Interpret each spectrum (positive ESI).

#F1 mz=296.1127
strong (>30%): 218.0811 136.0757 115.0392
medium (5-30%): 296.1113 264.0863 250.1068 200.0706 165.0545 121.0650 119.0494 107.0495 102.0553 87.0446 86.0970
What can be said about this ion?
Ion C14H18NO6+, likely [M+H]+ of C14H17NO6; structure open. Likely class: Carboxylic acids and derivatives. Retention 529 s.
Peak assignments: 86.0970: C5H12N+; 87.0446: C4H7O2+; 102.0553: C4H8NO2+; 107.0495: C7H7O+; 115.0392: C5H7O3+; 119.0494: C8H7O+; 121.0650: C8H9O+; 136.0757: C8H10NO+; 165.0545: C9H9O3+; 200.0706: C12H10NO2+ (C2H8O4 lost); 218.0811: C12H12NO3+ (C2H6O3 lost); 264.0863: C13H14NO5+ (CH4O lost); 296.1113: C14H18NO6+ (precursor)

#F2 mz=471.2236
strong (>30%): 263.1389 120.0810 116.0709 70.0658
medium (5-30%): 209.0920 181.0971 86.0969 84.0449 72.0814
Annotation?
Ion C24H31N4O6+, likely [M+H]+ of C24H30N4O6; structure open. Retention 532 s.
Peak assignments: 70.0658: C4H8N+; 72.0814: C4H10N+; 84.0449: C4H6NO+; 86.0969: C5H12N+; 116.0709: C5H10NO2+; 120.0810: C8H10N+; 181.0971: C9H13N2O2+; 209.0920: C10H13N2O3+; 263.1389: C14H19N2O3+
Structure candidates, most likely first: 0.07 O=C1CCC(C(=O)N2CCCC2C(=O)NC(Cc2ccccc2)C(=O)N2CCCC2C(=O)O)N1 as [M+H]+ (in silico); 0.05 O=C1CCC(C(=O)N2CCCC2C(=O)N2CCCC2C(=O)NC(Cc2ccccc2)C(=O)O)N1 as [M+H]+ (in silico); 0.03 NC(CCC(=O)O)C(=O)N1CCCC1C(=O)NC(Cc1ccccc1)C(=O)N1CCCC1C(=O)O as [M+H-H2O]+ (in silico); 0.85 not listed

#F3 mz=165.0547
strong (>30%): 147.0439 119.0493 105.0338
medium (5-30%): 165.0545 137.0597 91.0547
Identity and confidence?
Composition C9H9O3+; not identified further. Likely class: Cinnamic acids and derivatives. Retention 533 s.
Peak assignments: 91.0547: C7H7+ (C2H2O3 lost); 105.0338: C7H5O+ (C2H4O2 lost); 119.0493: C8H7O+ (CH2O2 lost); 137.0597: C8H9O2+ (CO lost); 147.0439: C9H7O2+ (H2O lost); 165.0545: C9H9O3+ (precursor)

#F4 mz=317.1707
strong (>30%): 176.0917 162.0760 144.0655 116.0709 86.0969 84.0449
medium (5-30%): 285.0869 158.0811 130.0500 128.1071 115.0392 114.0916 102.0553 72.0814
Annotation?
Ion C14H25N2O6+, likely [M+H]+ of C14H24N2O6; structure open. Retention 543 s.
Peak assignments: 72.0814: C4H10N+; 84.0449: C4H6NO+; 86.0969: C5H12N+; 102.0553: C4H8NO2+; 114.0916: C6H12NO+; 115.0392: C5H7O3+; 116.0709: C5H10NO2+; 128.1071: C7H14NO+; 130.0500: C5H8NO3+; 144.0655: C6H10NO3+; 158.0811: C7H12NO3+; 162.0760: C6H12NO4+; 176.0917: C7H14NO4+
Structure candidates for C14H24N2O6 [M+H]+, most likely first: 0.08 CC(=O)NC(CC(C)C)C(=O)NC(CCCC(=O)O)C(=O)O (in silico); 0.07 COC(=O)CCC(NC(=O)C(CC(C)C)NC(C)=O)C(=O)O; 0.85 not listed

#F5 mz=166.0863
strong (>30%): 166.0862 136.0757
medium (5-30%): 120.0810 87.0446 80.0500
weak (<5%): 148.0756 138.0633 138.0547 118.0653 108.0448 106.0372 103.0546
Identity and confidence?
Composition C9H12NO2+; not identified further. Retention 549 s.
Peak assignments: 80.0500: C5H6N+ (C4H6O2 lost); 87.0446: C4H7O2+ (C5H5N lost); 103.0546: C8H7+ (CH5NO2 lost); 108.0448: C6H6NO+ (C3H6O lost); 118.0653: C8H8N+ (CH4O2 lost); 120.0810: C8H10N+ (CH2O2 lost); 136.0757: C8H10NO+ (CH2O lost); 138.0547: C7H8NO2+ (C2H4 lost); 148.0756: C9H10NO+ (H2O lost); 166.0862: C9H12NO2+ (precursor)

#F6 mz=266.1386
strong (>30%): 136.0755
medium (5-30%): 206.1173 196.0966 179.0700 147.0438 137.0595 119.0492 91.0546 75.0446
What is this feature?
Level 3: related to the [M+H]+ ion of 3-hydroxypentanoyl tyrosine, CCC(O)CC(=O)NC(Cc1ccc(O)cc1)C(=O)O, with -O (-15.9949 Da). Likely C14H19NO4, observed as [M+H]+. Probably one oxygen fewer (a deoxy form); the site is not known. Retention 551 s.
Peak assignments: 91.0546: C7H7+; 119.0492: C8H7O+; 136.0755: C8H10NO+; 137.0595: C8H9O2+; 147.0438: C9H7O2+; 179.0700: C10H11O3+ (C4H9NO lost); 196.0966: C10H14NO3+ (C4H6O lost); 206.1173: C12H16NO2+ (C2H4O2 lost)

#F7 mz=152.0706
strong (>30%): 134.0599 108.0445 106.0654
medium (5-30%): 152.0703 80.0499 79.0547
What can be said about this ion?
Composition C8H10NO2+; not identified further. Possibly formed in the source. Retention 553 s.
Peak assignments: 79.0547: C6H7+ (C2H3NO2 lost); 80.0499: C5H6N+ (C3H4O2 lost); 106.0654: C7H8N+ (CH2O2 lost); 108.0445: C6H6NO+ (C2H4O lost); 134.0599: C8H8NO+ (H2O lost); 152.0703: C8H10NO2+ (precursor)

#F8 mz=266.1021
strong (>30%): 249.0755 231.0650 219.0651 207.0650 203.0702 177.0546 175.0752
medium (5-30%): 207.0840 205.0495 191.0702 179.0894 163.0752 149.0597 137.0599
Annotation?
Composition C13H16NO5+; not identified further. Retention 557 s.
Peak assignments: 137.0599: C8H9O2+; 149.0597: C9H9O2+; 163.0752: C10H11O2+; 175.0752: C11H11O2+ (C2H5NO3 lost); 177.0546: C10H9O3+ (C3H7NO2 lost); 191.0702: C11H11O3+ (C2H5NO2 lost); 203.0702: C12H11O3+ (CH5NO2 lost); 205.0495: C11H9O4+ (C2H7NO lost); 207.0650: C11H11O4+ (C2H5NO lost); 219.0651: C12H11O4+ (CH5NO lost); 231.0650: C13H11O4+ (H2O + NH3 lost); 249.0755: C13H13O5+ (NH3 lost)

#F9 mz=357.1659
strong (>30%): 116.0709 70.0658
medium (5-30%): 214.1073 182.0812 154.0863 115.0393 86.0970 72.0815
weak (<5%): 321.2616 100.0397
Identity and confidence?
Ion C16H25N2O7+, likely [M+H]+ of C16H24N2O7; structure open. Retention 561 s.
Peak assignments: 70.0658: C4H8N+; 72.0815: C4H10N+; 86.0970: C5H12N+; 100.0397: C4H6NO2+; 115.0393: C5H7O3+; 116.0709: C5H10NO2+; 154.0863: C8H12NO2+; 182.0812: C9H12NO3+; 214.1073: C10H16NO4+

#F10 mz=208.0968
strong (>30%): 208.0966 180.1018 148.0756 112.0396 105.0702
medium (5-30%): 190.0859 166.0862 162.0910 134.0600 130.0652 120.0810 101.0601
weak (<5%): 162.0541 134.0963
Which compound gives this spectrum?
Composition C11H14NO3+; not identified further. Retention 570 s.
Peak assignments: 101.0601: C5H9O2+; 105.0702: C8H9+; 112.0396: C5H6NO2+ (C6H8O lost); 120.0810: C8H10N+ (C3H4O3 lost); 130.0652: C9H8N+ (C2H6O3 lost); 134.0600: C8H8NO+ (C3H6O2 lost); 134.0963: C9H12N+ (C2H2O3 lost); 148.0756: C9H10NO+ (C2H4O2 lost); 162.0910: C10H12NO+ (CH2O2 lost); 166.0862: C9H12NO2+ (C2H2O lost); 180.1018: C10H14NO2+ (CO lost); 190.0859: C11H12NO2+ (H2O lost); 208.0966: C11H14NO3+ (precursor)

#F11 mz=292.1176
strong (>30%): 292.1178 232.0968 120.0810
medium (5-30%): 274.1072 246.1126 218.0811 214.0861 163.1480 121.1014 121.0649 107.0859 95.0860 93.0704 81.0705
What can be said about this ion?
Composition C15H18NO5+; not identified further. Retention 574 s.
Peak assignments: 81.0705: C6H9+; 93.0704: C7H9+; 95.0860: C7H11+; 107.0859: C8H11+; 120.0810: C8H10N+; 121.0649: C8H9O+; 121.1014: C9H13+; 214.0861: C13H12NO2+ (C2H6O3 lost); 218.0811: C12H12NO3+ (C3H6O2 lost); 232.0968: C13H14NO3+ (C2H4O2 lost); 246.1126: C14H16NO3+ (CH2O2 lost); 274.1072: C15H16NO4+ (H2O lost); 292.1178: C15H18NO5+ (precursor)

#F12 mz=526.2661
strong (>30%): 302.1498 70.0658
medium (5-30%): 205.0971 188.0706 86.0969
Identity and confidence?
Ion C27H36N5O6+, likely [M+H]+ of C27H35N5O6; structure open. Retention 574 s.
Peak assignments: 70.0658: C4H8N+; 86.0969: C5H12N+; 188.0706: C11H10NO2+; 205.0971: C11H13N2O2+; 302.1498: C16H20N3O3+
Structure candidates for C27H35N5O6 [M+H]+, most likely first: 0.16 CCC(C)C(NC(=O)C1CCC(=O)N1)C(=O)N1CCCC1C(=O)NC(Cc1c[nH]c2ccccc12)C(=O)O (in silico); 0.07 CC(C)CC(NC(=O)C1CCC(=O)N1)C(=O)N1CCCC1C(=O)NC(Cc1c[nH]c2ccccc12)C(=O)O (in silico); 0.77 not listed

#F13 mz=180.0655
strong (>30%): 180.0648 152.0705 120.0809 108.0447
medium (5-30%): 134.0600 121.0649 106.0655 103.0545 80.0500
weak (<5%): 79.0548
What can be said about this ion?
Composition C9H10NO3+; not identified further. Retention 577 s.
Peak assignments: 79.0548: C6H7+; 80.0500: C5H6N+; 103.0545: C8H7+ (CH3NO3 lost); 106.0655: C7H8N+ (C2H2O3 lost); 108.0447: C6H6NO+ (C3H4O2 lost); 121.0649: C8H9O+ (CHNO2 lost); 134.0600: C8H8NO+ (CH2O2 lost); 152.0705: C8H10NO2+ (CO lost); 180.0648: C9H10NO3+ (precursor)
Structure candidates, most likely first: 0.12 2-[2-formyl-5-(hydroxymethyl)pyrrol-1-yl]propanoic acid, CC(C(=O)O)n1c(C=O)ccc1CO as [M+H-H2O]+ (in silico); 0.08 CC1C(=O)OCc2ccc(C=O)n21 as [M+H]+; 0.80 not listed

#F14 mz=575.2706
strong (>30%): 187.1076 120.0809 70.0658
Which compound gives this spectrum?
Unassigned. Retention 591 s.

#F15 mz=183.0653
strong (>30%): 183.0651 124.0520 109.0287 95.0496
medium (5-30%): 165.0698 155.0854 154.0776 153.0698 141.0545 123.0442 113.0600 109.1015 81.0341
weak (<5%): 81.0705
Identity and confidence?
Ion C9H11O4+, likely [M+H]+ of C9H10O4; structure open. Retention 591 s.
Peak assignments: 81.0341: C5H5O+; 81.0705: C6H9+; 95.0496: C6H7O+ (C3H4O3 lost); 109.0287: C6H5O2+ (C3H6O2 lost); 113.0600: C6H9O2+ (C3H2O2 lost); 123.0442: C7H7O2+ (C2H4O2 lost); 124.0520: C7H8O2+•; 141.0545: C7H9O3+ (C2H2O lost); 183.0651: C9H11O4+ (precursor)

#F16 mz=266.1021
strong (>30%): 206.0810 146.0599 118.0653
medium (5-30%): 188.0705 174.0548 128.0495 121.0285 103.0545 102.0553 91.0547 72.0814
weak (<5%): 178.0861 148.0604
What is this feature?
Ion C13H16NO5+, likely [M+H]+ of C13H15NO5; structure open. Retention 591 s.
Peak assignments: 72.0814: C4H10N+; 91.0547: C7H7+; 102.0553: C4H8NO2+; 103.0545: C8H7+; 118.0653: C8H8N+; 121.0285: C7H5O2+; 128.0495: C9H6N+; 146.0599: C9H8NO+; 148.0604: C5H10NO4+; 174.0548: C10H8NO2+ (C3H8O3 lost); 178.0861: C10H12NO2+ (C3H4O3 lost); 188.0705: C11H10NO2+ (C2H6O3 lost); 206.0810: C11H12NO3+ (C2H4O2 lost)
Structure candidates for C13H15NO5 [M+H]+, most likely first: 0.33 COC(=O)C(=O)NC(Cc1ccccc1)C(=O)OC; 0.67 not listed

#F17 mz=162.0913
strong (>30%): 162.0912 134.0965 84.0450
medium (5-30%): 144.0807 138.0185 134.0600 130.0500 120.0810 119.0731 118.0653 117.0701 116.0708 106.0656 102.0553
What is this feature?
Composition C10H12NO+; not identified further. Retention 593 s.
Peak assignments: 84.0450: C4H6NO+ (C6H6 lost); 106.0656: C7H8N+ (C3H4O lost); 117.0701: C9H9+ (CH3NO lost); 118.0653: C8H8N+ (C2H4O lost); 119.0731: C8H9N+•; 120.0810: C8H10N+ (C2H2O lost); 134.0600: C8H8NO+ (C2H4 lost); 134.0965: C9H12N+ (CO lost); 144.0807: C10H10N+ (H2O lost); 162.0912: C10H12NO+ (precursor)

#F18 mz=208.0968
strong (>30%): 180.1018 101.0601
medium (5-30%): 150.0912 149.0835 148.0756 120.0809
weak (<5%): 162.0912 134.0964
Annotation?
Composition C11H14NO3+; not identified further. Retention 594 s.
Peak assignments: 101.0601: C5H9O2+; 120.0809: C8H10N+ (C3H4O3 lost); 134.0964: C9H12N+ (C2H2O3 lost); 148.0756: C9H10NO+ (C2H4O2 lost); 150.0912: C9H12NO+ (C2H2O2 lost); 162.0912: C10H12NO+ (CH2O2 lost); 180.1018: C10H14NO2+ (CO lost)

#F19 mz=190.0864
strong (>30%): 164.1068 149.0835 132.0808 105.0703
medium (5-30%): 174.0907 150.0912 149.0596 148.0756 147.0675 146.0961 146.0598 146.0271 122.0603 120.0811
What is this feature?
Composition C11H12NO2+; not identified further. Retention 597 s.
Peak assignments: 105.0703: C8H9+ (C3H3NO2 lost); 120.0811: C8H10N+ (C3H2O2 lost); 122.0603: C7H8NO+ (C4H4O lost); 132.0808: C9H10N+ (C2H2O2 lost); 146.0598: C9H8NO+ (C2H4O lost); 146.0961: C10H12N+ (CO2 lost); 147.0675: C9H9NO+•; 148.0756: C9H10NO+ (C2H2O lost); 149.0596: C9H9O2+ (C2H3N lost); 149.0835: C9H11NO+•

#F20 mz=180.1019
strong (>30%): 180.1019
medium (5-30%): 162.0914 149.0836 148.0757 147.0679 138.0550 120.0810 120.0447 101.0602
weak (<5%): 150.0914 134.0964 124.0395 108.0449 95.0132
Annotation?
Composition C10H14NO2+; not identified further. Retention 597 s.
Peak assignments: 95.0132: C5H3O2+ (C5H11N lost); 101.0602: C5H9O2+ (C5H5N lost); 108.0449: C6H6NO+ (C4H8O lost); 120.0447: C7H6NO+ (C3H8O lost); 120.0810: C8H10N+ (C2H4O2 lost); 124.0395: C6H6NO2+ (C4H8 lost); 134.0964: C9H12N+ (CH2O2 lost); 138.0550: C7H8NO2+ (C3H6 lost); 147.0679: C9H9NO+•; 148.0757: C9H10NO+ (CH4O lost); 149.0836: C9H11NO+•; 150.0914: C9H12NO+ (CH2O lost); 162.0914: C10H12NO+ (H2O lost); 180.1019: C10H14NO2+ (precursor)

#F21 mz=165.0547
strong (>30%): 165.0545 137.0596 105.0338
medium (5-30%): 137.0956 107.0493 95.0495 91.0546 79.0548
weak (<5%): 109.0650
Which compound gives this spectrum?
Composition C9H9O3+; not identified further. Retention 602 s.
Peak assignments: 79.0548: C6H7+ (C3H2O3 lost); 91.0546: C7H7+ (C2H2O3 lost); 95.0495: C6H7O+ (C3H2O2 lost); 105.0338: C7H5O+ (C2H4O2 lost); 107.0493: C7H7O+ (C2H2O2 lost); 109.0650: C7H9O+ (C2O2 lost); 137.0596: C8H9O2+ (CO lost); 165.0545: C9H9O3+ (precursor)

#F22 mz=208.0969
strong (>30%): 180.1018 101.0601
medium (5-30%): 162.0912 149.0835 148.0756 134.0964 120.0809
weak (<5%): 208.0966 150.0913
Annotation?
Composition C11H14NO3+; not identified further. Retention 618 s.
Peak assignments: 101.0601: C5H9O2+; 120.0809: C8H10N+ (C3H4O3 lost); 134.0964: C9H12N+ (C2H2O3 lost); 148.0756: C9H10NO+ (C2H4O2 lost); 150.0913: C9H12NO+ (C2H2O2 lost); 162.0912: C10H12NO+ (CH2O2 lost); 180.1018: C10H14NO2+ (CO lost); 208.0966: C11H14NO3+ (precursor)

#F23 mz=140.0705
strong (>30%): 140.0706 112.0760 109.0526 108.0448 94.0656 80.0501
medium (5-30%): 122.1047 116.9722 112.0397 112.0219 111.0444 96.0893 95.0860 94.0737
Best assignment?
Composition C7H10NO2+; not identified further. Retention 621 s.
Peak assignments: 80.0501: C5H6N+ (C2H4O2 lost); 94.0656: C6H8N+ (CH2O2 lost); 108.0448: C6H6NO+ (CH4O lost); 109.0526: C6H7NO+•; 111.0444: C6H7O2+ (CH3N lost); 112.0397: C5H6NO2+ (C2H4 lost); 112.0760: C6H10NO+ (CO lost); 140.0706: C7H10NO2+ (precursor)

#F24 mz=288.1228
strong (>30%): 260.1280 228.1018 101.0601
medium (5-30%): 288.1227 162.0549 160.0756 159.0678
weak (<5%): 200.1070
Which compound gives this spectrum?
Composition C16H18NO4+; not identified further. Retention 635 s.
Peak assignments: 101.0601: C5H9O2+; 160.0756: C10H10NO+; 162.0549: C9H8NO2+; 200.1070: C13H14NO+ (C3H4O3 lost); 228.1018: C14H14NO2+ (C2H4O2 lost); 260.1280: C15H18NO3+ (CO lost); 288.1227: C16H18NO4+ (precursor)

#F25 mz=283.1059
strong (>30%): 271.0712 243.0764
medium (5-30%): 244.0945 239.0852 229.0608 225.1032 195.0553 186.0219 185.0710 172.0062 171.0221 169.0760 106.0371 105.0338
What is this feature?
Unassigned. Retention 637 s.

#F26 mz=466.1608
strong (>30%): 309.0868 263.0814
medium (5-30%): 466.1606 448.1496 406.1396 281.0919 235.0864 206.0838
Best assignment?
C24H24N3O7+ fits the precursor and fragments; [M+H]+ of C24H23N3O7. Structure not assigned. Retention 639 s.
Peak assignments: 206.0838: C14H10N2+•; 235.0864: C15H11N2O+; 263.0814: C16H11N2O2+; 281.0919: C16H13N2O3+; 309.0868: C17H13N2O4+; 406.1396: C22H20N3O5+ (C2H4O2 lost); 466.1606: C24H24N3O7+ (precursor)

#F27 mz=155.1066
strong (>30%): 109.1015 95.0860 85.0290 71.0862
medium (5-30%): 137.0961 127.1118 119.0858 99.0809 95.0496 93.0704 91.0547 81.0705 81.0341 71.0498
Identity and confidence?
Ion C9H15O2+, likely [M+H]+ of C9H14O2; structure open. Retention 650 s.
Peak assignments: 71.0498: C4H7O+ (C5H8O lost); 71.0862: C5H11+ (C4H4O2 lost); 81.0341: C5H5O+ (C4H10O lost); 81.0705: C6H9+ (C3H6O2 lost); 85.0290: C4H5O2+ (C5H10 lost); 91.0547: C7H7+ (C2H8O2 lost); 93.0704: C7H9+ (C2H6O2 lost); 95.0496: C6H7O+ (C3H8O lost); 95.0860: C7H11+ (C2H4O2 lost); 99.0809: C6H11O+ (C3H4O lost); 109.1015: C8H13+ (CH2O2 lost); 119.0858: C9H11+ (2 H2O lost); 127.1118: C8H15O+ (CO lost); 137.0961: C9H13O+ (H2O lost)
Structure candidates for C9H14O2 [M+H]+, most likely first: 0.07 5-pent-1-enyloxolan-2-one, CCCC=CC1CCC(=O)O1; 0.04 5-(3-methylbut-1-enyl)oxolan-2-one, CC(C)C=CC1CCC(=O)O1; 0.89 not listed

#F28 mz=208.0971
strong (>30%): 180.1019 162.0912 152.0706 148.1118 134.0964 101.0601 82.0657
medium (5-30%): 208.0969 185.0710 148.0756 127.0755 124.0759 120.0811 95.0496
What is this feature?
Composition C11H14NO3+; not identified further. Retention 653 s.
Peak assignments: 82.0657: C5H8N+; 95.0496: C6H7O+; 101.0601: C5H9O2+; 120.0811: C8H10N+ (C3H4O3 lost); 124.0759: C7H10NO+ (C4H4O2 lost); 127.0755: C7H11O2+ (C4H3NO lost); 134.0964: C9H12N+ (C2H2O3 lost); 148.0756: C9H10NO+ (C2H4O2 lost); 152.0706: C8H10NO2+ (C3H4O lost); 162.0912: C10H12NO+ (CH2O2 lost); 180.1019: C10H14NO2+ (CO lost); 208.0969: C11H14NO3+ (precursor)

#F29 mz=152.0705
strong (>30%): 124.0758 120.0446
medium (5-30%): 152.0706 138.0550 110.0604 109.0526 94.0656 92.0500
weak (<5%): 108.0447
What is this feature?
Composition C8H10NO2+; not identified further. Retention 657 s.
Peak assignments: 92.0500: C6H6N+ (C2H4O2 lost); 94.0656: C6H8N+ (C2H2O2 lost); 108.0447: C6H6NO+ (C2H4O lost); 109.0526: C6H7NO+•; 110.0604: C6H8NO+ (C2H2O lost); 120.0446: C7H6NO+ (CH4O lost); 124.0758: C7H10NO+ (CO lost); 138.0550: C7H8NO2+ (CH2 lost); 152.0706: C8H10NO2+ (precursor)

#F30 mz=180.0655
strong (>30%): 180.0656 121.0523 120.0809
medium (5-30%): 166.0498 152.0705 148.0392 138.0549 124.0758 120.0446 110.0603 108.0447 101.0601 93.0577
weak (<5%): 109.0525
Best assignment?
Composition C9H10NO3+; not identified further. Retention 658 s.
Peak assignments: 108.0447: C6H6NO+ (C3H4O2 lost); 110.0603: C6H8NO+ (C3H2O2 lost); 120.0446: C7H6NO+ (C2H4O2 lost); 121.0523: C7H7NO+•; 124.0758: C7H10NO+ (C2O2 lost); 138.0549: C7H8NO2+ (C2H2O lost); 148.0392: C8H6NO2+ (CH4O lost); 152.0705: C8H10NO2+ (CO lost); 166.0498: C8H8NO3+ (CH2 lost); 180.0656: C9H10NO3+ (precursor)

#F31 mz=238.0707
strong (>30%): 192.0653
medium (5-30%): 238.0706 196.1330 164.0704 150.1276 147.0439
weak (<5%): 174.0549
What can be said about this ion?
Composition C11H12NO5+; not identified further. Likely class: Carboxylic acids and derivatives. Retention 666 s.
Peak assignments: 147.0439: C9H7O2+ (C2H5NO3 lost); 164.0704: C9H10NO2+ (C2H2O3 lost); 174.0549: C10H8NO2+ (CH2O2 + H2O lost); 192.0653: C10H10NO3+ (CH2O2 lost); 238.0706: C11H12NO5+ (precursor)
Structure candidates, most likely first: 0.22 O=C(CN1C(=O)CCC1C(=O)O)c1ccco1 as [M+H]+; 0.11 2-[[2-(furan-2-yl)-2-oxoethyl]amino]pentanedioic acid, O=C(O)CCC(NCC(=O)c1ccco1)C(=O)O as [M+H-H2O]+; 0.67 not listed

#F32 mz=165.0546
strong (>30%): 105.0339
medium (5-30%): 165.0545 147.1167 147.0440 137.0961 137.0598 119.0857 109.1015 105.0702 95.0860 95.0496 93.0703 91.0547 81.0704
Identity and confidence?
Composition C9H9O3+; not identified further. Retention 670 s.
Peak assignments: 81.0704: C6H9+ (C3O3 lost); 91.0547: C7H7+ (C2H2O3 lost); 93.0703: C7H9+ (C2O3 lost); 95.0496: C6H7O+ (C3H2O2 lost); 105.0339: C7H5O+ (C2H4O2 lost); 137.0598: C8H9O2+ (CO lost); 147.0440: C9H7O2+ (H2O lost); 165.0545: C9H9O3+ (precursor)

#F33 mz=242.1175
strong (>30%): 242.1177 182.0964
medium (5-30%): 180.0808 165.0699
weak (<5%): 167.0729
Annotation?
Composition C15H16NO2+; not identified further. Retention 677 s.
Peak assignments: 165.0699: C13H9+ (C2H7NO2 lost); 180.0808: C13H10N+ (C2H6O2 lost); 182.0964: C13H12N+ (C2H4O2 lost); 242.1177: C15H16NO2+ (precursor)

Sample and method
Mass spectrometer: Q Exactive
Run type: medium control
Extract: methanol
Dataset: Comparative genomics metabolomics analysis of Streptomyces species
